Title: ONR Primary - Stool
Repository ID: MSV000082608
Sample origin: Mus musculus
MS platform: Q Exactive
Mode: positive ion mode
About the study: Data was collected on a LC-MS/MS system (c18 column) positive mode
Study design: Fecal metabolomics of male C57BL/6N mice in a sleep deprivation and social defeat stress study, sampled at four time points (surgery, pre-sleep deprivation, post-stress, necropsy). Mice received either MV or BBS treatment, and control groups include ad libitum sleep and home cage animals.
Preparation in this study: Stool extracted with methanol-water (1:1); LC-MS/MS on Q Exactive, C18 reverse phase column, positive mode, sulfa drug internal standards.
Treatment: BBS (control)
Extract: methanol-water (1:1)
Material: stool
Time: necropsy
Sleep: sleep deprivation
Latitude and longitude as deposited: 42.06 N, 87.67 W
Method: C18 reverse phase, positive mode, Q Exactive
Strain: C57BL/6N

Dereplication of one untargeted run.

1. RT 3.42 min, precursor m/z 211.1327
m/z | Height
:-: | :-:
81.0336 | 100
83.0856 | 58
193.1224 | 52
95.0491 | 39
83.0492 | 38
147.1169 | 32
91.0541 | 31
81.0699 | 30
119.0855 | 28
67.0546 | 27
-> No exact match. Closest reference: Dodecanedioic acid, O=C(O)CCCCCCCCCCC(=O)O ([M+H-H2O]+ 213.1485), shifted by -2.0157 (-H2). Ion formula C12H19O3+. The link is tentative.
Fragment ions: 67.0546: C5H7+ (C7H12O3 lost); 81.0336: C5H5O+ (C7H14O2 lost); 81.0699: C6H9+ (C6H10O3 lost); 83.0492: C5H7O+ (C7H12O2 lost); 83.0856: C6H11+ (C6H8O3 lost); 91.0541: C7H7+ (C5H12O3 lost); 95.0491: C6H7O+ (C6H12O2 lost); 119.0855: C9H11+ (C3H8O3 lost); 147.1169: C11H15+ (CH2O2 + H2O lost)

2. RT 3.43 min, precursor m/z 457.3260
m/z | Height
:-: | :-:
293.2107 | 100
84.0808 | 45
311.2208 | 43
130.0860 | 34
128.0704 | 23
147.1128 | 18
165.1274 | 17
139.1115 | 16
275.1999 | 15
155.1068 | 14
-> Tentative composition C24H45N2O6+. This ion alone may not settle the call.
Fragment ions: 84.0808: C5H10N+; 128.0704: C6H10NO2+; 130.0860: C6H12NO2+; 139.1115: C9H15O+; 147.1128: C6H15N2O2+; 155.1068: C9H15O2+; 165.1274: C11H17O+; 293.2107: C18H29O3+ (C6H16N2O3 lost); 311.2208: C18H31O4+ (C6H14N2O2 lost)

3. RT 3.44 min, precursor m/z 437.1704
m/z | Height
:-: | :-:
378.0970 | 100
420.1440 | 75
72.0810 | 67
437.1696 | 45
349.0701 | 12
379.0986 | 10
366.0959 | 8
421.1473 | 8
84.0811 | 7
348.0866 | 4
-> Tentative composition C24H25N2O6+.
Fragment ions: 72.0810: C4H10N+; 84.0811: C5H10N+; 348.0866: C20H14NO5+ (C4H11NO lost); 349.0701: C20H13O6+ (C4H12N2 lost); 366.0959: C20H16NO6+ (C4H9N lost); 378.0970: C21H16NO6+ (C3H9N lost); 420.1440: C24H22NO6+ (NH3 lost); 437.1696: C24H25N2O6+ (precursor)

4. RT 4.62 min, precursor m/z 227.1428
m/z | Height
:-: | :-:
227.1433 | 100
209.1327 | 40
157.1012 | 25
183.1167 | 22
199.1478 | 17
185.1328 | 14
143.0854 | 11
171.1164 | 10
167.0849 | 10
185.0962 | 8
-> Composition C16H19O+; not identified further.
Fragment ions: 143.0854: C11H11+ (C5H8O lost); 157.1012: C12H13+ (C4H6O lost); 167.0849: C13H11+ (C3H8O lost); 171.1164: C13H15+ (C3H4O lost); 183.1167: C14H15+ (C2H4O lost); 185.0962: C13H13O+ (C3H6 lost); 185.1328: C14H17+ (C2H2O lost); 199.1478: C15H19+ (CO lost); 209.1327: C16H17+ (H2O lost); 227.1433: C16H19O+ (precursor)

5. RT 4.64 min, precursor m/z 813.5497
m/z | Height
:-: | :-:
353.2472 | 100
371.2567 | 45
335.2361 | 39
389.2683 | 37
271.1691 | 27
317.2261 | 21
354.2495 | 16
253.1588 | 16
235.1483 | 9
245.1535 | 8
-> Composition C48H77O10+; not identified further. Likely class: Steroids and steroid derivatives.
Fragment ions: 235.1483: C18H19+; 245.1535: C16H21O2+; 253.1588: C18H21O+; 271.1691: C18H23O2+; 317.2261: C24H29+; 335.2361: C24H31O+; 353.2472: C24H33O2+; 371.2567: C24H35O3+; 389.2683: C24H37O4+

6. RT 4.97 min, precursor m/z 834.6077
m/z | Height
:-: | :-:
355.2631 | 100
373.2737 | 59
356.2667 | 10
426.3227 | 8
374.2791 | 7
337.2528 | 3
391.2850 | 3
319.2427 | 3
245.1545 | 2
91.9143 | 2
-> Composition C48H84NO10+; not identified further.
Fragment ions: 355.2631: C24H35O2+; 373.2737: C24H37O3+; 426.3227: C24H44NO5+

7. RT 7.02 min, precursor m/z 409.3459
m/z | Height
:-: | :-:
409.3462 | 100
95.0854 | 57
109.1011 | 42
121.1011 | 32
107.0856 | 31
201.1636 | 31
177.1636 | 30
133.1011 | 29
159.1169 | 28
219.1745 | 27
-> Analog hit: Ursolic acid | CC1CCC2(C(=O)O)CCC3(C)C(=CCC4C5(C)CCC(O)C(C)(C)C5CCC43C)C2C1C | [M+H-H2O]+ | delta -30.0106 | -CH2O. That gives C29H45O+. Treat the relationship as a lead only.
Fragment ions: 95.0854: C7H11+; 107.0856: C8H11+; 109.1011: C8H13+; 121.1011: C9H13+; 133.1011: C10H13+; 159.1169: C12H15+; 177.1636: C13H21+; 201.1636: C15H21+; 219.1745: C15H23O+ (C14H22 lost); 409.3462: C29H45O+ (precursor)

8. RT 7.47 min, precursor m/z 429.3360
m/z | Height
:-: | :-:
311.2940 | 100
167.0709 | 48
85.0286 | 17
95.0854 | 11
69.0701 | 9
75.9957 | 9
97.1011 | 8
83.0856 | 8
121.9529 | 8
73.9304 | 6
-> Composition C28H45O3+; not identified further.
Fragment ions: 69.0701: C5H9+; 83.0856: C6H11+; 85.0286: C4H5O2+; 95.0854: C7H11+; 97.1011: C7H13+; 167.0709: C9H11O3+; 311.2940: C20H39O2+ (C8H6O lost)
